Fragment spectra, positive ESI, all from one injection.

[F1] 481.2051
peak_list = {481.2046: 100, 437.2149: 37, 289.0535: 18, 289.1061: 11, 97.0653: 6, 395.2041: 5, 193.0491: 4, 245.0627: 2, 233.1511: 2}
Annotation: Ion C22H34NaO10+, likely [M+Na]+ of C22H34O10; structure open. Estimated probability 0.98. RT 5.5 min.
Ranked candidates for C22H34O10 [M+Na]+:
- 0.14 CC1=CC(=O)CC(C)(C)C1CCC(C)OC1OC(COC(=O)CC(=O)O)C(O)C(O)C1O
- 0.86 not listed
Fragment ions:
- 481.2046: C22H34NaO10+ (precursor)
- 437.2149: C21H34NaO8+ (loss of CO2)
- 395.2041: C19H32NaO7+ (loss of C3H2O3)
- 289.1061: C14H18NaO5+ (loss of C8H16O5)
- 289.0535: C9H14NaO9+ (loss of C13H20O)
- 233.1511: C13H22NaO2+
- 97.0653: C6H9O+

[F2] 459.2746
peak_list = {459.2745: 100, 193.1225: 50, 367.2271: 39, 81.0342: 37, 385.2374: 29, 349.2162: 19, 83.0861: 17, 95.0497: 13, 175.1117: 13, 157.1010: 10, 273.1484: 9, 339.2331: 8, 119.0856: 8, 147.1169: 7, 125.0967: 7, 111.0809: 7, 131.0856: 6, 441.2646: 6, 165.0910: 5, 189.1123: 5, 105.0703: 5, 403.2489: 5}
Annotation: Composition C27H39O6+; not identified further. Estimated probability 0.96. RT 5.4 min.
Fragment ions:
- 459.2745: C27H39O6+ (precursor)
- 441.2646: C27H37O5+ (loss of H2O)
- 403.2489: C24H35O5+ (loss of C3H4O)
- 385.2374: C24H33O4+ (loss of C3H6O2)
- 367.2271: C24H31O3+ (loss of C3H8O3)
- 349.2162: C24H29O2+ (loss of C3H10O4)
- 339.2331: C23H31O2+ (loss of C4H8O4)
- 273.1484: C17H21O3+ (loss of C10H18O3)
- 193.1225: C12H17O2+
- 189.1123: C9H17O4+
- 175.1117: C12H15O+
- 165.0910: C10H13O2+
- 157.1010: C12H13+
- 147.1169: C11H15+
- 131.0856: C10H11+
- 125.0967: C8H13O+
- 119.0856: C9H11+
- 111.0809: C7H11O+
- 105.0703: C8H9+
- 95.0497: C6H7O+
- 83.0861: C6H11+
- 81.0342: C5H5O+

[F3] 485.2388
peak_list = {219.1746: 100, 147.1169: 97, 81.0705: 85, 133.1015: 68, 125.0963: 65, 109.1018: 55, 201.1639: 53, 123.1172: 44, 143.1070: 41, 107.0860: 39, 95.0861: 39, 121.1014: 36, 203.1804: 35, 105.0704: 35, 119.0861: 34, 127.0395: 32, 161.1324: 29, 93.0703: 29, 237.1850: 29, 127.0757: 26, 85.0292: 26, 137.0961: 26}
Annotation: Composition C24H37O10+; not identified further. Estimated probability 0.97. RT 5.4 min.
Fragment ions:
- 237.1850: C15H25O2+
- 219.1746: C15H23O+
- 203.1804: C15H23+
- 201.1639: C15H21+
- 161.1324: C12H17+
- 147.1169: C11H15+
- 143.1070: C8H15O2+
- 137.0961: C9H13O+
- 133.1015: C10H13+
- 127.0757: C7H11O2+
- 127.0395: C6H7O3+
- 125.0963: C8H13O+
- 123.1172: C9H15+
- 121.1014: C9H13+
- 119.0861: C9H11+
- 109.1018: C8H13+
- 107.0860: C8H11+
- 105.0704: C8H9+
- 95.0861: C7H11+
- 93.0703: C7H9+
- 85.0292: C4H5O2+
- 81.0705: C6H9+

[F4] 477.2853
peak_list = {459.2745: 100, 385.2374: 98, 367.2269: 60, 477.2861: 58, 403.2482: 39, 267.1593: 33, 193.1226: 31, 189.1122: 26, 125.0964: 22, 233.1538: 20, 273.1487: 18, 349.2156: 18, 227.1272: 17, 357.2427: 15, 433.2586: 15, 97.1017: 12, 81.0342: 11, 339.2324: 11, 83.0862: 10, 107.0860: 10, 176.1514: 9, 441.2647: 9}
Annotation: Composition C27H41O7+; not identified further. Estimated probability 0.99. RT 5.4 min.
Fragment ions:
- 477.2861: C27H41O7+ (precursor)
- 459.2745: C27H39O6+ (loss of H2O)
- 441.2647: C27H37O5+ (loss of 2 H2O)
- 433.2586: C25H37O6+ (loss of C2H4O)
- 403.2482: C24H35O5+ (loss of C3H6O2)
- 385.2374: C24H33O4+ (loss of C3H8O3)
- 367.2269: C24H31O3+ (loss of C3H10O4)
- 357.2427: C23H33O3+ (loss of C4H8O4)
- 339.2324: C23H31O2+ (loss of C4H10O5)
- 273.1487: C17H21O3+
- 267.1593: C15H23O4+
- 233.1538: C15H21O2+
- 193.1226: C12H17O2+
- 189.1122: C9H17O4+
- 125.0964: C8H13O+
- 107.0860: C8H11+
- 97.1017: C7H13+
- 83.0862: C6H11+
- 81.0342: C5H5O+

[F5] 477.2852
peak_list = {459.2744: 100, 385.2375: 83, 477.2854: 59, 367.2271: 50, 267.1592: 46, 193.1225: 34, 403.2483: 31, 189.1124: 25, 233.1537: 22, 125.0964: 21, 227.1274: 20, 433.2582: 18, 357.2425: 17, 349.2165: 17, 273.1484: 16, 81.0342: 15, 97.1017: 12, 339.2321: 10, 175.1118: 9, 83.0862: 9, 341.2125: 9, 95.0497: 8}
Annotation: Composition C27H41O7+; not identified further. Estimated probability 0.99. RT 5.4 min.
Fragment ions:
- 477.2854: C27H41O7+ (precursor)
- 459.2744: C27H39O6+ (loss of H2O)
- 433.2582: C25H37O6+ (loss of C2H4O)
- 403.2483: C24H35O5+ (loss of C3H6O2)
- 385.2375: C24H33O4+ (loss of C3H8O3)
- 367.2271: C24H31O3+ (loss of C3H10O4)
- 357.2425: C23H33O3+ (loss of C4H8O4)
- 349.2165: C24H29O2+ (loss of C3H12O5)
- 341.2125: C22H29O3+ (loss of C5H12O4)
- 339.2321: C23H31O2+ (loss of C4H10O5)
- 273.1484: C17H21O3+
- 267.1592: C15H23O4+
- 233.1537: C15H21O2+
- 193.1225: C12H17O2+
- 189.1124: C9H17O4+
- 175.1118: C12H15O+
- 125.0964: C8H13O+
- 97.1017: C7H13+
- 95.0497: C6H7O+
- 83.0862: C6H11+
- 81.0342: C5H5O+

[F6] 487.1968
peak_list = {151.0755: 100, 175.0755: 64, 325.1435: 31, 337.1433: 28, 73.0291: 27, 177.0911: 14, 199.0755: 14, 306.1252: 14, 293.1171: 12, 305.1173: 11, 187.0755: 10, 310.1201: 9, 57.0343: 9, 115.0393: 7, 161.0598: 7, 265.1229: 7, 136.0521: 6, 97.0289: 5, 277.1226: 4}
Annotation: Ion formula probably C26H31O9+. Estimated probability 0.78. RT 5.4 min.
Fragment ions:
- 337.1433: C21H21O4+ (loss of C5H10O5)
- 325.1435: C20H21O4+ (loss of C6H10O5)
- 306.1252: C20H18O3+•
- 305.1173: C20H17O3+ (loss of C6H14O6)
- 293.1171: C19H17O3+ (loss of C7H14O6)
- 277.1226: C19H17O2+
- 265.1229: C18H17O2+
- 199.0755: C13H11O2+
- 187.0755: C12H11O2+
- 177.0911: C11H13O2+
- 175.0755: C11H11O2+
- 161.0598: C10H9O2+
- 151.0755: C9H11O2+
- 115.0393: C5H7O3+
- 97.0289: C5H5O2+
- 73.0291: C3H5O2+
- 57.0343: C3H5O+

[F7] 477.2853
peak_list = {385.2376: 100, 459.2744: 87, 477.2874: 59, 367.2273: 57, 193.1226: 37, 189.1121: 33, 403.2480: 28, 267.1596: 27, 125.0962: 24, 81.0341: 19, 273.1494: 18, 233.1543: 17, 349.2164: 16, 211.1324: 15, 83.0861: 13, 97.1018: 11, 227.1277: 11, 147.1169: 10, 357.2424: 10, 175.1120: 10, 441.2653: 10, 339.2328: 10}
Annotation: Composition C27H41O7+; not identified further. Estimated probability 0.99. RT 5.5 min.
Fragment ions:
- 477.2874: C27H41O7+ (precursor)
- 459.2744: C27H39O6+ (loss of H2O)
- 441.2653: C27H37O5+ (loss of 2 H2O)
- 403.2480: C24H35O5+ (loss of C3H6O2)
- 385.2376: C24H33O4+ (loss of C3H8O3)
- 367.2273: C24H31O3+ (loss of C3H10O4)
- 357.2424: C23H33O3+ (loss of C4H8O4)
- 349.2164: C24H29O2+ (loss of C3H12O5)
- 339.2328: C23H31O2+ (loss of C4H10O5)
- 273.1494: C17H21O3+
- 267.1596: C15H23O4+
- 233.1543: C15H21O2+
- 227.1277: C12H19O4+
- 193.1226: C12H17O2+
- 189.1121: C9H17O4+
- 175.1120: C12H15O+
- 147.1169: C11H15+
- 125.0962: C8H13O+
- 97.1018: C7H13+
- 83.0861: C6H11+
- 81.0341: C5H5O+

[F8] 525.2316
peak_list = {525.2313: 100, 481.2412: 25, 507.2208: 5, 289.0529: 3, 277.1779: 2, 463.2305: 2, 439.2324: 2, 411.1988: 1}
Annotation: Ion C24H38NaO11+, likely [M+Na]+ of C24H38O11; structure open. Estimated probability 0.90. RT 5.4 min.
Fragment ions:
- 525.2313: C24H38NaO11+ (precursor)
- 507.2208: C24H36NaO10+ (loss of H2O)
- 481.2412: C23H38NaO9+ (loss of CO2)
- 463.2305: C23H36NaO8+ (loss of CH2O3)
- 439.2324: C21H36NaO8+ (loss of C3H2O3)
- 411.1988: C19H32NaO8+ (loss of C5H6O3)
- 289.0529: C9H14NaO9+
- 277.1779: C15H26NaO3+

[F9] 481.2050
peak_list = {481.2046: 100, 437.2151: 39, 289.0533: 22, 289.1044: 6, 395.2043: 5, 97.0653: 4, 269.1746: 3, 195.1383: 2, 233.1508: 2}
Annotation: Ion C22H34NaO10+, likely [M+Na]+ of C22H34O10; structure open. Estimated probability 0.92. RT 5.4 min.
Ranked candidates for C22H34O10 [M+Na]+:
- 0.10 CC1=CC(O)CC(C)(C)C1C=CC(C)OC1OC(COC(=O)CC(=O)O)C(O)C(O)C1O (in silico)
- 0.04 CC1=C(C=CC(C)O)C(C)(C)CC(OC2OC(COC(=O)CC(=O)O)C(O)C(O)C2O)C1 (in silico)
- 0.86 not listed
Fragment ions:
- 481.2046: C22H34NaO10+ (precursor)
- 437.2151: C21H34NaO8+ (loss of CO2)
- 395.2043: C19H32NaO7+ (loss of C3H2O3)
- 289.0533: C9H14NaO9+ (loss of C13H20O)
- 269.1746: C15H25O4+
- 195.1383: C12H19O2+
- 97.0653: C6H9O+

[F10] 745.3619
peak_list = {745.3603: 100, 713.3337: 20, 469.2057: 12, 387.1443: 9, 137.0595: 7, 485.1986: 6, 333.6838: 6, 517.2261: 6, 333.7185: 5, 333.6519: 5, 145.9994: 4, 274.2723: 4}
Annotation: No annotation. RT 5.5 min.

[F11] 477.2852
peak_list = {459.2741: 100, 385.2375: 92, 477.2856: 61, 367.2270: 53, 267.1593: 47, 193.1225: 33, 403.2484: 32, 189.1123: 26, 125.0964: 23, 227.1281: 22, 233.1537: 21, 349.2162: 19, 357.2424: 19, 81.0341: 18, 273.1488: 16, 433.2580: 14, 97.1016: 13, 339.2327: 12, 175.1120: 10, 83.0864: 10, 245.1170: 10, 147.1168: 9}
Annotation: Composition C27H41O7+; not identified further. Estimated probability 0.99. RT 5.4 min.
Fragment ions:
- 477.2856: C27H41O7+ (precursor)
- 459.2741: C27H39O6+ (loss of H2O)
- 403.2484: C24H35O5+ (loss of C3H6O2)
- 385.2375: C24H33O4+ (loss of C3H8O3)
- 367.2270: C24H31O3+ (loss of C3H10O4)
- 357.2424: C23H33O3+ (loss of C4H8O4)
- 349.2162: C24H29O2+ (loss of C3H12O5)
- 339.2327: C23H31O2+ (loss of C4H10O5)
- 273.1488: C17H21O3+
- 267.1593: C15H23O4+
- 245.1170: C15H17O3+
- 233.1537: C15H21O2+
- 227.1281: C12H19O4+
- 193.1225: C12H17O2+
- 189.1123: C9H17O4+
- 175.1120: C12H15O+
- 147.1168: C11H15+
- 125.0964: C8H13O+
- 97.1016: C7H13+
- 83.0864: C6H11+
- 81.0341: C5H5O+

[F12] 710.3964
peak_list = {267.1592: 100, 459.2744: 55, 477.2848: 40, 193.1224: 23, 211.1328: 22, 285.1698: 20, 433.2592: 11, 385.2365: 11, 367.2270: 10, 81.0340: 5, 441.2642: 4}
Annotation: No annotation. RT 5.4 min.

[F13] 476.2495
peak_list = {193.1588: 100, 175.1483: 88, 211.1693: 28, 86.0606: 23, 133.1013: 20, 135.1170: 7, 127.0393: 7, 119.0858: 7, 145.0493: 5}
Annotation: Composition C22H38NO10+; not identified further. Estimated probability 0.95. RT 5.5 min.
Fragment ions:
- 211.1693: C13H23O2+
- 193.1588: C13H21O+
- 175.1483: C13H19+
- 145.0493: C6H9O4+
- 135.1170: C10H15+
- 133.1013: C10H13+
- 127.0393: C6H7O3+
- 119.0858: C9H11+

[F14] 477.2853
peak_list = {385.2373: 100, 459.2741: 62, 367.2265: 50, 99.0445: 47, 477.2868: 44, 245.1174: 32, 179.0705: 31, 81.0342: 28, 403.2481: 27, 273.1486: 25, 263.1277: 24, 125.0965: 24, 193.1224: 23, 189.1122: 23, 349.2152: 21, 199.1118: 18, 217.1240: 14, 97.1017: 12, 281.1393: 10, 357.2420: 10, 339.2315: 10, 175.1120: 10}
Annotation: Composition C27H41O7+; not identified further. Estimated probability 0.99. RT 5.5 min.
Fragment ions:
- 477.2868: C27H41O7+ (precursor)
- 459.2741: C27H39O6+ (loss of H2O)
- 403.2481: C24H35O5+ (loss of C3H6O2)
- 385.2373: C24H33O4+ (loss of C3H8O3)
- 367.2265: C24H31O3+ (loss of C3H10O4)
- 281.1393: C15H21O5+ (loss of C12H20O2)
- 273.1486: C17H21O3+
- 263.1277: C15H19O4+
- 245.1174: C15H17O3+
- 199.1118: C14H15O+
- 193.1224: C12H17O2+
- 189.1122: C9H17O4+
- 179.0705: C10H11O3+
- 175.1120: C12H15O+
- 125.0965: C8H13O+
- 99.0445: C5H7O2+
- 97.1017: C7H13+
- 81.0342: C5H5O+

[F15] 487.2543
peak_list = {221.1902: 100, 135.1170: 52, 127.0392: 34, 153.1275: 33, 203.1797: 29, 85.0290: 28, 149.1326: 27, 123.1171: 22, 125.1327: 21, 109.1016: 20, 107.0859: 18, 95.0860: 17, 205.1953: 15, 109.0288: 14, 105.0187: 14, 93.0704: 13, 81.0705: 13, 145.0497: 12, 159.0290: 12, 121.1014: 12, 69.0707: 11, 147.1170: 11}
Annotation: Composition C24H39O10+; not identified further. Estimated probability 0.94. RT 5.5 min.
Fragment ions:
- 221.1902: C15H25O+
- 205.1953: C15H25+
- 203.1797: C15H23+
- 159.0290: C6H7O5+
- 153.1275: C10H17O+
- 149.1326: C11H17+
- 147.1170: C11H15+
- 145.0497: C6H9O4+
- 135.1170: C10H15+
- 127.0392: C6H7O3+
- 125.1327: C9H17+
- 123.1171: C9H15+
- 121.1014: C9H13+
- 109.1016: C8H13+
- 109.0288: C6H5O2+
- 107.0859: C8H11+
- 105.0187: C3H5O4+
- 95.0860: C7H11+
- 93.0704: C7H9+
- 85.0290: C4H5O2+
- 81.0705: C6H9+
- 69.0707: C5H9+

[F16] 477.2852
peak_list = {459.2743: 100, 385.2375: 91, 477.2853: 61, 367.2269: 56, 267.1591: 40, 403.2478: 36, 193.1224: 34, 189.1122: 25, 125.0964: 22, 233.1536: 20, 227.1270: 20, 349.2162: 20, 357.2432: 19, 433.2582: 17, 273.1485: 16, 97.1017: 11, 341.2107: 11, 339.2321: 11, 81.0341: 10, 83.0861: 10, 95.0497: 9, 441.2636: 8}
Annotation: Composition C27H41O7+; not identified further. Estimated probability 0.99. RT 5.4 min.
Fragment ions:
- 477.2853: C27H41O7+ (precursor)
- 459.2743: C27H39O6+ (loss of H2O)
- 441.2636: C27H37O5+ (loss of 2 H2O)
- 433.2582: C25H37O6+ (loss of C2H4O)
- 403.2478: C24H35O5+ (loss of C3H6O2)
- 385.2375: C24H33O4+ (loss of C3H8O3)
- 367.2269: C24H31O3+ (loss of C3H10O4)
- 357.2432: C23H33O3+ (loss of C4H8O4)
- 349.2162: C24H29O2+ (loss of C3H12O5)
- 339.2321: C23H31O2+ (loss of C4H10O5)
- 273.1485: C17H21O3+
- 267.1591: C15H23O4+
- 233.1536: C15H21O2+
- 193.1224: C12H17O2+
- 189.1122: C9H17O4+
- 125.0964: C8H13O+
- 97.1017: C7H13+
- 95.0497: C6H7O+
- 83.0861: C6H11+
- 81.0341: C5H5O+

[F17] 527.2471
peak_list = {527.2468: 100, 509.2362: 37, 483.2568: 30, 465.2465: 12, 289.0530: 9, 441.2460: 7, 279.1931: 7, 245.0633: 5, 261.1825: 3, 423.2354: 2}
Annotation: Ion C24H40NaO11+, likely [M+Na]+ of C24H40O11; structure open. Estimated probability 0.74. RT 5.4 min.
Fragment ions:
- 527.2468: C24H40NaO11+ (precursor)
- 509.2362: C24H38NaO10+ (loss of H2O)
- 483.2568: C23H40NaO9+ (loss of CO2)
- 465.2465: C23H38NaO8+ (loss of CH2O3)
- 441.2460: C21H38NaO8+ (loss of C3H2O3)
- 423.2354: C21H36NaO7+ (loss of C3H4O4)
- 289.0530: C9H14NaO9+
- 279.1931: C15H28NaO3+
- 261.1825: C15H26NaO2+
- 245.0633: C8H14NaO7+

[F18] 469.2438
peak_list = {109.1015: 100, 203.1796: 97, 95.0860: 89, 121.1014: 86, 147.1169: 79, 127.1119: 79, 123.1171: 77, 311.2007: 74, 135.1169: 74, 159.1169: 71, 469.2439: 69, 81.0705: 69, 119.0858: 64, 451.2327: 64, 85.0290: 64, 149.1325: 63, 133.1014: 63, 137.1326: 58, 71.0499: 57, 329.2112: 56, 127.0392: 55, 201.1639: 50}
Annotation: Ion formula probably C24H37O9+. Estimated probability 0.86. RT 5.5 min.
Fragment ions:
- 469.2439: C24H37O9+ (precursor)
- 451.2327: C24H35O8+ (loss of H2O)
- 329.2112: C21H29O3+ (loss of C3H8O6)
- 311.2007: C21H27O2+ (loss of C3H10O7)
- 203.1796: C15H23+
- 201.1639: C15H21+
- 159.1169: C12H15+
- 149.1325: C11H17+
- 147.1169: C11H15+
- 137.1326: C10H17+
- 135.1169: C10H15+
- 133.1014: C10H13+
- 127.1119: C8H15O+
- 127.0392: C6H7O3+
- 123.1171: C9H15+
- 121.1014: C9H13+
- 119.0858: C9H11+
- 109.1015: C8H13+
- 95.0860: C7H11+
- 85.0290: C4H5O2+
- 81.0705: C6H9+
- 71.0499: C4H7O+

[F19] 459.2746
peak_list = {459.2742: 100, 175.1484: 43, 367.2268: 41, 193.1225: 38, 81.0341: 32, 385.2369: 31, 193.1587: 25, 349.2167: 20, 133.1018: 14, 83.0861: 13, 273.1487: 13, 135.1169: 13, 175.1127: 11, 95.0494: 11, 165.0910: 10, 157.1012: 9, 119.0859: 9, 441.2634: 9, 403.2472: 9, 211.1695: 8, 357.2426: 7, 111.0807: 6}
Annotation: Composition C27H39O6+; not identified further. Estimated probability 0.96. RT 5.4 min.
Fragment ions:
- 459.2742: C27H39O6+ (precursor)
- 441.2634: C27H37O5+ (loss of H2O)
- 367.2268: C24H31O3+ (loss of C3H8O3)
- 357.2426: C23H33O3+ (loss of C4H6O3)
- 349.2167: C24H29O2+ (loss of C3H10O4)
- 273.1487: C17H21O3+ (loss of C10H18O3)
- 211.1695: C13H23O2+
- 193.1587: C13H21O+
- 193.1225: C12H17O2+
- 175.1484: C13H19+
- 175.1127: C12H15O+
- 165.0910: C10H13O2+
- 157.1012: C12H13+
- 135.1169: C10H15+
- 133.1018: C10H13+
- 119.0859: C9H11+
- 111.0807: C7H11O+
- 95.0494: C6H7O+
- 83.0861: C6H11+
- 81.0341: C5H5O+

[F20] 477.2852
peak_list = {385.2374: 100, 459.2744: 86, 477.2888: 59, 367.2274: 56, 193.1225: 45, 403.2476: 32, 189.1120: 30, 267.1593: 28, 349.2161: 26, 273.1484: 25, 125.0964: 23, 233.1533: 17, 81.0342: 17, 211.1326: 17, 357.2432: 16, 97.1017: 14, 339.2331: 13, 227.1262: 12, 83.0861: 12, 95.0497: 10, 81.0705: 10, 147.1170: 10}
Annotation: Composition C27H41O7+; not identified further. Estimated probability 0.99. RT 5.5 min.
Fragment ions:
- 477.2888: C27H41O7+ (precursor)
- 459.2744: C27H39O6+ (loss of H2O)
- 385.2374: C24H33O4+ (loss of C3H8O3)
- 367.2274: C24H31O3+ (loss of C3H10O4)
- 357.2432: C23H33O3+ (loss of C4H8O4)
- 349.2161: C24H29O2+ (loss of C3H12O5)
- 339.2331: C23H31O2+ (loss of C4H10O5)
- 273.1484: C17H21O3+
- 267.1593: C15H23O4+
- 233.1533: C15H21O2+
- 211.1326: C12H19O3+
- 193.1225: C12H17O2+
- 189.1120: C9H17O4+
- 147.1170: C11H15+
- 125.0964: C8H13O+
- 97.1017: C7H13+
- 95.0497: C6H7O+
- 83.0861: C6H11+
- 81.0705: C6H9+
- 81.0342: C5H5O+

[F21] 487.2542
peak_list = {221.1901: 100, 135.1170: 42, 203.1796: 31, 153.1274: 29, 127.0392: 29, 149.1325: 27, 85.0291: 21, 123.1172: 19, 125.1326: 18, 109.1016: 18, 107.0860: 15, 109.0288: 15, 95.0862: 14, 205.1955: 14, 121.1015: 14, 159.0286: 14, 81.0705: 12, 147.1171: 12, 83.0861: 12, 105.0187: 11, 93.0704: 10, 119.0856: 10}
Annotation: Composition C24H39O10+; not identified further. Estimated probability 0.94. RT 5.5 min.
Fragment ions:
- 221.1901: C15H25O+
- 205.1955: C15H25+
- 203.1796: C15H23+
- 159.0286: C6H7O5+
- 153.1274: C10H17O+
- 149.1325: C11H17+
- 147.1171: C11H15+
- 135.1170: C10H15+
- 127.0392: C6H7O3+
- 125.1326: C9H17+
- 123.1172: C9H15+
- 121.1015: C9H13+
- 119.0856: C9H11+
- 109.1016: C8H13+
- 109.0288: C6H5O2+
- 107.0860: C8H11+
- 105.0187: C3H5O4+
- 95.0862: C7H11+
- 93.0704: C7H9+
- 85.0291: C4H5O2+
- 83.0861: C6H11+
- 81.0705: C6H9+

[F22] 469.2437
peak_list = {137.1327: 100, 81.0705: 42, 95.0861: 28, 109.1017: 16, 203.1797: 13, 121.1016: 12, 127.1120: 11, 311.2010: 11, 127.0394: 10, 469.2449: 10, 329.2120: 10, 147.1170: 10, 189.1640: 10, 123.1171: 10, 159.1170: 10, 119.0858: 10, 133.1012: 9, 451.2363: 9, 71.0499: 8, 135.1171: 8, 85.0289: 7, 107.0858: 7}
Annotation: Ion formula probably C24H37O9+. Estimated probability 0.86. RT 5.5 min.
Fragment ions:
- 469.2449: C24H37O9+ (precursor)
- 329.2120: C21H29O3+ (loss of C3H8O6)
- 311.2010: C21H27O2+ (loss of C3H10O7)
- 203.1797: C15H23+
- 189.1640: C14H21+
- 159.1170: C12H15+
- 147.1170: C11H15+
- 137.1327: C10H17+
- 135.1171: C10H15+
- 133.1012: C10H13+
- 127.1120: C8H15O+
- 127.0394: C6H7O3+
- 123.1171: C9H15+
- 121.1016: C9H13+
- 119.0858: C9H11+
- 109.1017: C8H13+
- 107.0858: C8H11+
- 95.0861: C7H11+
- 85.0289: C4H5O2+
- 81.0705: C6H9+
- 71.0499: C4H7O+

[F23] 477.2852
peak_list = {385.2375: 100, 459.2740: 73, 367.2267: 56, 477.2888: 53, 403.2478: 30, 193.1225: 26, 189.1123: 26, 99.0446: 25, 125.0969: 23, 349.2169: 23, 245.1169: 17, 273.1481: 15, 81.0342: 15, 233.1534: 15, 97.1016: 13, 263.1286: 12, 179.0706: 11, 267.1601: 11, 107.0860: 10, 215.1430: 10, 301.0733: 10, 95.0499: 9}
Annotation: Composition C27H41O7+; not identified further. Estimated probability 0.99. RT 5.5 min.
Fragment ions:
- 477.2888: C27H41O7+ (precursor)
- 459.2740: C27H39O6+ (loss of H2O)
- 403.2478: C24H35O5+ (loss of C3H6O2)
- 385.2375: C24H33O4+ (loss of C3H8O3)
- 367.2267: C24H31O3+ (loss of C3H10O4)
- 349.2169: C24H29O2+ (loss of C3H12O5)
- 267.1601: C15H23O4+
- 263.1286: C15H19O4+
- 233.1534: C15H21O2+
- 215.1430: C15H19O+
- 193.1225: C12H17O2+
- 189.1123: C9H17O4+
- 179.0706: C10H11O3+
- 125.0969: C8H13O+
- 107.0860: C8H11+
- 99.0446: C5H7O2+
- 97.1016: C7H13+
- 95.0499: C6H7O+
- 81.0342: C5H5O+

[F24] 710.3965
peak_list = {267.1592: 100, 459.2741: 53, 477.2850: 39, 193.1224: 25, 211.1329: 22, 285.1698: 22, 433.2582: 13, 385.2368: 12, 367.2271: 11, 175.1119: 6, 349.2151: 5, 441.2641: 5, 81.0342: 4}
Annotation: Unknown. RT 5.4 min.

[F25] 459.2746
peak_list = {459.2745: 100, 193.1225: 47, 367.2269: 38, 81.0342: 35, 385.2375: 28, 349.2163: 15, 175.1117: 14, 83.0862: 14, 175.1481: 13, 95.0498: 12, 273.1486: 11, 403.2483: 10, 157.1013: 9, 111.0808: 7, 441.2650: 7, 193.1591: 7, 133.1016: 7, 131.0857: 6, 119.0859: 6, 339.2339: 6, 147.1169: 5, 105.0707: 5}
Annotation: Composition C27H39O6+; not identified further. Estimated probability 0.96. RT 5.4 min.
Fragment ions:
- 459.2745: C27H39O6+ (precursor)
- 441.2650: C27H37O5+ (loss of H2O)
- 403.2483: C24H35O5+ (loss of C3H4O)
- 385.2375: C24H33O4+ (loss of C3H6O2)
- 367.2269: C24H31O3+ (loss of C3H8O3)
- 349.2163: C24H29O2+ (loss of C3H10O4)
- 339.2339: C23H31O2+ (loss of C4H8O4)
- 273.1486: C17H21O3+ (loss of C10H18O3)
- 193.1591: C13H21O+
- 193.1225: C12H17O2+
- 175.1481: C13H19+
- 175.1117: C12H15O+
- 157.1013: C12H13+
- 147.1169: C11H15+
- 133.1016: C10H13+
- 131.0857: C10H11+
- 119.0859: C9H11+
- 111.0808: C7H11O+
- 105.0707: C8H9+
- 95.0498: C6H7O+
- 83.0862: C6H11+
- 81.0342: C5H5O+

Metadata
Source: Liatris spicata
Acquired on: Orbitrap Fusion
Study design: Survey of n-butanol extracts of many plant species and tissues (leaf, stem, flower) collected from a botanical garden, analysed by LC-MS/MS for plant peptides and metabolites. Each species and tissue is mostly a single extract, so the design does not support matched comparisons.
Material: leaf
Setting: botanical garden, adult live plants
Study: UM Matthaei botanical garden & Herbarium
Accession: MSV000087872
